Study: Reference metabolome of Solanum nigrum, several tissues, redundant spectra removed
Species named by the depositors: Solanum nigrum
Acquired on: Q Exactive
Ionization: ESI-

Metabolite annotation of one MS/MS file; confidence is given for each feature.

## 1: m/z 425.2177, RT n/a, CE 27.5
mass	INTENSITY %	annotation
59.014	100	C2H3O2-
61.988	10
71.014	18	C3H3O2-
73.029	5	C3H5O2-
95.050	18	C6H7O-
96.960	21
115.004	6	C4H3O4-
133.014	6	C4H5O5-
309.206	15
323.184	10
Composition C22H33O8-; not identified further.

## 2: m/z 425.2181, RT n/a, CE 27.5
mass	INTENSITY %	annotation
59.014	100	C2H3O2-
71.014	19	C3H3O2-
73.029	8	C3H5O2-
85.030	5	C4H5O2-
95.050	43	C6H7O-
133.015	5	C4H5O5-
233.155	5	C15H21O2- loss of C7H12O6
365.197	28
Composition C22H33O8-; not identified further.

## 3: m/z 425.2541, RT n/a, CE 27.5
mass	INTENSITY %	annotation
59.014	100	C2H3O2-
71.014	11	C3H3O2-
291.196	14
309.207	46
Composition C23H37O7-; not identified further.

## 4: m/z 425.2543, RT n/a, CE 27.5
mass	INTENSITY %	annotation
59.014	100	C2H3O2-
71.014	8	C3H3O2-
291.197	7	C18H27O3- loss of C5H10O4
309.207	30	C18H29O4- loss of C5H8O3
Composition C23H37O7-; not identified further.

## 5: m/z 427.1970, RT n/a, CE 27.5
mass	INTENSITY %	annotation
59.014	18	C2H3O2-
71.014	20	C3H3O2-
89.024	10	C3H5O3-
121.066	14	C8H9O-
125.097	8	C8H13O-
139.076	100	C8H11O2-
140.080	4
153.092	38	C9H13O2-
181.087	14	C10H13O3-
Composition C21H31O9-; not identified further.

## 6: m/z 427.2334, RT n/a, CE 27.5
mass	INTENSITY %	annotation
59.014	100	C2H3O2-
71.014	20	C3H3O2-
72.993	5	C2HO3-
181.123	7
293.212	15	C18H29O3- loss of C4H6O5
311.223	86
312.227	7
C22H35O8-; most likely C22H36O8 as [M-H]-. No structure assigned.

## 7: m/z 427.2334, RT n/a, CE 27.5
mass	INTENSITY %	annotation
59.014	100	C2H3O2-
71.014	20	C3H3O2-
72.993	5	C2HO3-
181.123	7
293.212	15	C18H29O3- loss of C4H6O5
311.223	86
312.227	7
C22H35O8-; most likely C22H36O8 as [M-H]-. No structure assigned.

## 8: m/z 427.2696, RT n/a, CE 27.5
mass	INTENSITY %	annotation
59.014	100	C2H3O2-
71.014	5	C3H3O2-
293.212	14	C18H29O3- loss of C5H10O4
311.223	19
Composition C23H39O7-; not identified further.

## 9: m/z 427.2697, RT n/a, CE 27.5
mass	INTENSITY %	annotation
59.014	100	C2H3O2-
293.212	13
311.223	12
Composition C23H39O7-; not identified further.

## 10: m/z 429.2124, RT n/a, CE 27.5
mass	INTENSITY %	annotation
59.014	40	C2H3O2-
71.014	24	C3H3O2-
73.029	11	C3H5O2-
85.030	8	C4H5O2-
101.024	12	C4H5O3-
113.024	6	C5H5O3-
225.149	9	C13H21O3-
369.191	15
387.202	32
429.212	100	C21H33O9- precursor
Composition C21H33O9-; not identified further.

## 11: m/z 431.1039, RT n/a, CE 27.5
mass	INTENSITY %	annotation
60.993	14	CHO3-
88.988	100	C2HO4-
115.004	5	C4H3O4-
133.014	19	C4H5O5-
135.045	5	C8H7O2-
179.035	7	C9H7O4-
Formula only (level 4): ion C14H23O15-; adduct uncertain.

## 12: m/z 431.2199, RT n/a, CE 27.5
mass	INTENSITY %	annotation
78.959	69	O3P-
96.970	5	H2O4P-
152.996	100	C3H6O5P-
431.220	15	C21H36O7P- precursor
[M-H]- of LPA 18:3, C21H37O7P.

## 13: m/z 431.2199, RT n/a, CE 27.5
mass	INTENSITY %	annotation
78.959	57	O3P-
96.970	7	H2O4P-
152.996	100	C3H6O5P-
171.006	4	C3H8O6P-
431.220	8	C21H36O7P- precursor
[M-H]- of LPA 18:3, C21H37O7P.

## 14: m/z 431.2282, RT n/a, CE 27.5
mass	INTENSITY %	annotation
59.014	30	C2H3O2-
71.014	19	C3H3O2-
85.029	6	C4H5O2-
101.024	6	C4H5O3-
155.108	4	C9H15O2-
227.165	23	C13H23O3-
371.207	18	C19H31O7- loss of C2H4O2
389.218	45	C19H33O8- loss of C2H2O
390.222	5
431.228	100	C21H35O9- precursor
Composition C21H35O9-; not identified further.

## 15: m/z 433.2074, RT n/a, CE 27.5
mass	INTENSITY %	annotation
59.014	100	C2H3O2-
71.014	10	C3H3O2-
73.029	8	C3H5O2-
89.024	4	C3H5O3-
101.024	9	C4H5O3-
317.161	8	C15H25O7- loss of C5H8O3
Composition C20H33O10-; not identified further.

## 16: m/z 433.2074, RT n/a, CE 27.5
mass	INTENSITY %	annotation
59.014	100	C2H3O2-
Composition C20H33O10-; not identified further.

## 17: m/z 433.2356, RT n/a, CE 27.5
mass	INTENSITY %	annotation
78.959	52	O3P-
96.970	7	H2O4P-
152.996	100	C3H6O5P-
171.006	5	C3H8O6P-
433.236	9	C21H38O7P- precursor
C21H38O7P-; most likely C21H39O7P as [M-H]-. No structure assigned. Likely class: Glycerophospholipids.

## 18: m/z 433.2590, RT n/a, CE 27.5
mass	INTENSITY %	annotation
117.035	16	C8H5O-
119.050	26	C8H7O-
145.029	100	C9H5O2-
163.040	19	C9H7O3-
287.222	8
433.259	43	C25H37O6- precursor
C25H37O6-; most likely C25H38O6 as [M-H]-. No structure assigned.
Ranked candidates for C25H38O6 [M-H]-: O=C(O)CCCCCCCC(O)CCCCCCCOC(=O)C=Cc1ccc(O)cc1 (in silico): 0.04; O=C(O)CCCCCCCCC(O)CCCCCCOC(=O)C=Cc1ccc(O)cc1 (in silico): 0.04; O=C(O)CCCCCCCCC(CCCCCCO)OC(=O)C=Cc1ccc(O)cc1 (in silico): 0.03; something else: 0.89

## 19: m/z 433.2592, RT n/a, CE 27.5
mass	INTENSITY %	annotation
117.035	17	C8H5O-
119.050	25	C8H7O-
145.029	100	C9H5O2-
146.033	4
163.040	20	C9H7O3-
287.223	9	C16H31O4- loss of C9H6O2
433.259	41	C25H37O6- precursor
C25H37O6-; most likely C25H38O6 as [M-H]-. No structure assigned.
Ranked candidates for C25H38O6 [M-H]-: O=C(O)CCCCCCCC(O)CCCCCCCOC(=O)C=Cc1ccc(O)cc1 (in silico): 0.04; O=C(O)CCCCCCCCC(O)CCCCCCOC(=O)C=Cc1ccc(O)cc1 (in silico): 0.04; O=C(O)CCCCCCCCC(CCCCCCO)OC(=O)C=Cc1ccc(O)cc1 (in silico): 0.03; something else: 0.89

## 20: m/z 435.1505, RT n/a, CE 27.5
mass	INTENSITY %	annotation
59.014	30	C2H3O2-
71.014	15	C3H3O2-
89.024	21	C3H5O3-
165.019	26	C8H5O4-
179.035	43	C9H7O4-
179.055	14
180.043	31	C9H8O4-•
194.058	15	C10H10O4-•
195.066	100	C10H11O4-
357.120	11	C16H21O9- loss of C2H6O3
Composition C18H27O12-; not identified further.

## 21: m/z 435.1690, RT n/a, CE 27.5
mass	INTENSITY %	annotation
79.957	4
96.960	89	HO4S-
435.169	100	C19H31O9S- precursor
C19H31O9S-; most likely C19H32O9S as [M-H]-. No structure assigned.

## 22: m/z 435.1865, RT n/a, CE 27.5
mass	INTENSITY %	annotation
59.014	29	C2H3O2-
71.014	6	C3H3O2-
83.050	23	C5H7O-
101.024	5	C4H5O3-
135.081	7	C9H11O-
181.087	100	C10H13O3-
182.090	5
199.097	14	C10H15O4-
253.092	18
255.088	20	C12H15O6- loss of C7H16O5
Composition C19H31O11-; not identified further.

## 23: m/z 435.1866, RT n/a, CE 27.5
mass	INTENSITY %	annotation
59.014	24	C2H3O2-
71.014	5	C3H3O2-
83.050	22	C5H7O-
101.024	5	C4H5O3-
135.082	8	C9H11O-
181.087	100	C10H13O3-
199.097	13	C10H15O4-
253.093	18	C9H17O8- loss of C10H14O3
255.089	30	C12H15O6- loss of C7H16O5
Composition C19H31O11-; not identified further.

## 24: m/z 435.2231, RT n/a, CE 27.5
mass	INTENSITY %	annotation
57.034	9	C3H5O-
59.014	37	C2H3O2-
61.988	7
71.014	6	C3H3O2-
73.029	17	C3H5O2-
75.009	14	C2H3O3-
85.029	7	C4H5O2-
87.045	58	C4H7O2-
103.040	100	C4H7O3-
133.029	5	C8H5O2-
Composition C20H35O10-; not identified further.

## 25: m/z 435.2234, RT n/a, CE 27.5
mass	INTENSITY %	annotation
57.034	7	C3H5O-
59.014	52	C2H3O2-
61.988	6
71.014	9	C3H3O2-
73.029	35	C3H5O2-
75.009	16	C2H3O3-
85.029	11	C4H5O2-
87.045	100	C4H7O2-
103.040	66	C4H7O3-
178.027	5
Composition C20H35O10-; not identified further.

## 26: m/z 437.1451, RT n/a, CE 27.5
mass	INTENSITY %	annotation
59.014	44	C2H3O2-
61.988	77
71.014	21	C3H3O2-
96.960	39
115.004	41	C4H3O4-
133.014	100	C4H5O5-
183.045	17	C12H7O2-
213.092	56	C14H13O2-
289.108	44	C16H17O5- loss of C5H8O5
321.134	20
Composition C21H25O10-; not identified further.

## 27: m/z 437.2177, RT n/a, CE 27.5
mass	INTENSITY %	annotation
59.014	4	C2H3O2-
72.993	100	C2HO3-
87.009	5	C3H3O3-
105.019	55	C3H5O4-
161.009	27	C5H5O6-
Tentative composition C23H33O8-.

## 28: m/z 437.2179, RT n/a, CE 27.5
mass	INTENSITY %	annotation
59.014	53	C2H3O2-
69.035	100	C4H5O-
71.014	12	C3H3O2-
85.030	4	C4H5O2-
124.017	4
377.197	5	C21H29O6- loss of C2H4O2
395.207	9	C21H31O7- loss of C2H2O
437.217	46	C23H33O8- precursor
C23H33O8-; most likely C23H34O8 as [M-H]-. No structure assigned.

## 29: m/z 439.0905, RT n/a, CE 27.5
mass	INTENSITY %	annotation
96.960	100	HO4S-
138.970	4	C2H3O5S-
241.002	13	C6H9O8S- loss of C10H14O4
439.091	44	C16H23O12S- precursor
C16H23O12S-; most likely C16H24O12S as [M-H]-. No structure assigned.

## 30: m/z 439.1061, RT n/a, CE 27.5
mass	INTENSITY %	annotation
59.014	9	C2H3O2-
61.988	8
71.014	7	C3H3O2-
79.957	56
95.952	15
96.960	99	HO4S-
110.976	7	CH3O4S-
403.197	18
439.106	100	C20H23O9S- precursor
C20H23O9S-; most likely C20H24O9S as [M-H]-. No structure assigned.
Ranked candidates for C20H24O9S [M-H]-: COc1cc(CC2COC(c3ccc(O)c(OC)c3)C2COS(=O)(=O)O)ccc1O (in silico): 0.13; COc1cc(C2c3cc(O)c(OC)cc3CC(CO)C2COS(=O)(=O)O)ccc1O: 0.05; something else: 0.82
